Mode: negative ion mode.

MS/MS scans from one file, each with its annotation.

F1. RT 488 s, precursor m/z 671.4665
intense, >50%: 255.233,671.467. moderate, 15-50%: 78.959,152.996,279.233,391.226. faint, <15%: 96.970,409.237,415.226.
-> [M-H]- of PA 16:0_18:2, C37H69O8P (rule-based lipid annotation).
Assigned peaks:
671.467 C37H68O8P- (precursor)
415.226 C21H36O6P-
409.237 C19H38O7P-
391.226 C19H36O6P-
279.233 C18H31O2-
255.233 C16H31O2-
152.996 C3H6O5P-
96.970 H2O4P-
78.959 O3P-

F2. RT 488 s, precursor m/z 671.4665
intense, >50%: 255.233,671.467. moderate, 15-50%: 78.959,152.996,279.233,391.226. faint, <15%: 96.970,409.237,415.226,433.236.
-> Fragments are those of a phosphatidic acid. Mass fits PA 16:0_18:2, C37H69O8P, as [M-H]-.
Assigned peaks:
671.467 C37H68O8P- (precursor)
415.226 C21H36O6P-
409.237 C19H38O7P-
391.226 C19H36O6P-
279.233 C18H31O2-
255.233 C16H31O2-
152.996 C3H6O5P-
96.970 H2O4P-
78.959 O3P-

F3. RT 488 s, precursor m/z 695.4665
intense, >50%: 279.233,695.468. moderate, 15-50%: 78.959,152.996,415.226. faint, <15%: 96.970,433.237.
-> [M-H]- of PA 18:2_18:2, C39H69O8P (rule-based lipid annotation).
Assigned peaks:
695.468 C39H68O8P- (precursor)
433.237 C21H38O7P-
415.226 C21H36O6P-
279.233 C18H31O2-
152.996 C3H6O5P-
78.959 O3P-

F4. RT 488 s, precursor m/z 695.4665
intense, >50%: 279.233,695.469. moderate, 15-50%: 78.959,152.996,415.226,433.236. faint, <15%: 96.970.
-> phosphatidic acid; PA 18:2_18:2; C39H69O8P; [M-H]-.
Assigned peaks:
695.469 C39H68O8P- (precursor)
433.236 C21H38O7P-
415.226 C21H36O6P-
279.233 C18H31O2-
152.996 C3H6O5P-
96.970 H2O4P-
78.959 O3P-

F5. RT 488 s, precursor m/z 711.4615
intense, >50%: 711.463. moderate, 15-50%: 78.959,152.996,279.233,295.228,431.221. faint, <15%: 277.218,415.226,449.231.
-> Ion formula C39H68O9P-; adduct and structure open. Class: Glycerophospholipids.
Assigned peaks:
711.463 C39H68O9P- (precursor)
449.231 C21H38O8P-
431.221 C21H36O7P-
415.226 C21H36O6P-
295.228 C18H31O3-
279.233 C18H31O2-
277.218 C18H29O2-
152.996 C3H6O5P-
78.959 O3P-

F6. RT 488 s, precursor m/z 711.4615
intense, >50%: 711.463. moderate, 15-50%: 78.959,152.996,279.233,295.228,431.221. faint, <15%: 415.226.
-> Ion formula C39H68O9P-; adduct and structure open. Class: Glycerophospholipids.
Assigned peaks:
711.463 C39H68O9P- (precursor)
431.221 C21H36O7P-
415.226 C21H36O6P-
295.228 C18H31O3-
279.233 C18H31O2-
152.996 C3H6O5P-
78.959 O3P-

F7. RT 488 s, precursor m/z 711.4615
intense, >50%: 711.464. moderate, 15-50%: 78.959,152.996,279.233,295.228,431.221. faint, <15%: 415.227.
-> Ion formula C39H68O9P-; adduct and structure open. Class: Glycerophospholipids.
Assigned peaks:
711.464 C39H68O9P- (precursor)
431.221 C21H36O7P-
415.227 C21H36O6P-
295.228 C18H31O3-
279.233 C18H31O2-
152.996 C3H6O5P-
78.959 O3P-

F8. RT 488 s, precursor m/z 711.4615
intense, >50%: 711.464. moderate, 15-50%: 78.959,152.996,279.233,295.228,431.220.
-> Ion formula C39H68O9P-; adduct and structure open. Class: Glycerophospholipids.
Assigned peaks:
711.464 C39H68O9P- (precursor)
431.220 C21H36O7P-
295.228 C18H31O3-
279.233 C18H31O2-
152.996 C3H6O5P-
78.959 O3P-

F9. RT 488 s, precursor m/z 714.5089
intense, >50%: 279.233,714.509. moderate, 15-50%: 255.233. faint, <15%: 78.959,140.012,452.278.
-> Level 3: PE 16:0_18:2 | C39H74NO8P | [M-H]-.
Assigned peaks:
714.509 C39H73NO8P- (precursor)
452.278 C21H43NO7P-
279.233 C18H31O2-
255.233 C16H31O2-

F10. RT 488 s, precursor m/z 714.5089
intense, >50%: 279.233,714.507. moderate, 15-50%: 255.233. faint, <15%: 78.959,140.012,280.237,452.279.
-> [M-H]- of PE 16:0_18:2, C39H74NO8P (rule-based lipid annotation).
Assigned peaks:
714.507 C39H73NO8P- (precursor)
452.279 C21H43NO7P-
279.233 C18H31O2-
255.233 C16H31O2-

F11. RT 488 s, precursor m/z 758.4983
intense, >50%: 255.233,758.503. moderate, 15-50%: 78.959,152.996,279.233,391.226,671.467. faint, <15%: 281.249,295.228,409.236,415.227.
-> phosphatidylserine; PS 16:0_18:2; C40H74NO10P; [M-H]-.
Assigned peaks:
758.503 C40H73NO10P- (precursor)
671.467 C37H68O8P- loss of C3H5NO2
415.227 C21H36O6P-
409.236 C19H38O7P-
391.226 C19H36O6P-
295.228 C18H31O3-
281.249 C18H33O2-
279.233 C18H31O2-
255.233 C16H31O2-
152.996 C3H6O5P-
78.959 O3P-

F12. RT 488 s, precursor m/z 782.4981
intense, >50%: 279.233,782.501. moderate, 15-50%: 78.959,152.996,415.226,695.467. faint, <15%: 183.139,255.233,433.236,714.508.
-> Head-group and chain ions give phosphatidylserine: PS 18:2_18:2, C42H74NO10P, [M-H]-. Chain lengths come from the fragments; sn-positions and double-bond positions are open.
Assigned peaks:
782.501 C42H73NO10P- (precursor)
695.467 C39H68O8P- loss of C3H5NO2
433.236 C21H38O7P-
415.226 C21H36O6P-
279.233 C18H31O2-
255.233 C16H31O2-
183.139 C11H19O2-
152.996 C3H6O5P-
78.959 O3P-

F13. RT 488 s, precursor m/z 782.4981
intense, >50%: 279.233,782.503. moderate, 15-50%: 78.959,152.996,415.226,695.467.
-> Level 3: PS 18:2_18:2 | C42H74NO10P | [M-H]-.
Assigned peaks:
782.503 C42H73NO10P- (precursor)
695.467 C39H68O8P- loss of C3H5NO2
415.226 C21H36O6P-
279.233 C18H31O2-
152.996 C3H6O5P-
78.959 O3P-

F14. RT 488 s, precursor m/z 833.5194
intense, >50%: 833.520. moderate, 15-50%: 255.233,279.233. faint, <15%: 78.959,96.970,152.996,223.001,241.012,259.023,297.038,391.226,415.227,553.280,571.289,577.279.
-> [M-H]- of PI 16:0_18:2, C43H79O13P (rule-based lipid annotation). Chain lengths come from the fragments; sn-positions and double-bond positions are open.
Assigned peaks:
833.520 C43H78O13P- (precursor)
553.280 C25H46O11P-
391.226 C19H36O6P-
297.038 C9H14O9P-
279.233 C18H31O2-
259.023 C6H12O9P-
255.233 C16H31O2-
241.012 C6H10O8P-
223.001 C6H8O7P-
152.996 C3H6O5P-
96.970 H2O4P-
78.959 O3P-

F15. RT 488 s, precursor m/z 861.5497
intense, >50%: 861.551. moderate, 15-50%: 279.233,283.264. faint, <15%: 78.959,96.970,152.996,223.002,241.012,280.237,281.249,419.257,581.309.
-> Fragments are those of a phosphatidylinositol. Mass fits PI 18:0_18:2, C45H83O13P, as [M-H]-.
Assigned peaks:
861.551 C45H82O13P- (precursor)
581.309 C27H50O11P-
419.257 C21H40O6P-
283.264 C18H35O2-
281.249 C18H33O2-
279.233 C18H31O2-
241.012 C6H10O8P-
223.002 C6H8O7P-
152.996 C3H6O5P-
96.970 H2O4P-
78.959 O3P-

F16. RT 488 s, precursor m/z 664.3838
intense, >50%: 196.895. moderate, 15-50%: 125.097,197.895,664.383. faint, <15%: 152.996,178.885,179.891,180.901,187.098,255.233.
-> Not annotated.

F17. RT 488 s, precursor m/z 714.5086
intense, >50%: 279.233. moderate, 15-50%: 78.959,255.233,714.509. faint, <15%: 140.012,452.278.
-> Lipid: PE 16:0_18:2 (C39H74NO8P, [M-H]-).
Assigned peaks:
714.509 C39H73NO8P- (precursor)
452.278 C21H43NO7P-
279.233 C18H31O2-
255.233 C16H31O2-
140.012 C2H7NO4P-
78.959 O3P-

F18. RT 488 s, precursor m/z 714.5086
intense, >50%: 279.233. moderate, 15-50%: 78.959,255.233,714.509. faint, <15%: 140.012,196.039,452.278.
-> Fragments are those of a phosphatidylethanolamine. Mass fits PE 16:0_18:2, C39H74NO8P, as [M-H]-.
Assigned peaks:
714.509 C39H73NO8P- (precursor)
452.278 C21H43NO7P-
279.233 C18H31O2-
255.233 C16H31O2-
140.012 C2H7NO4P-
78.959 O3P-
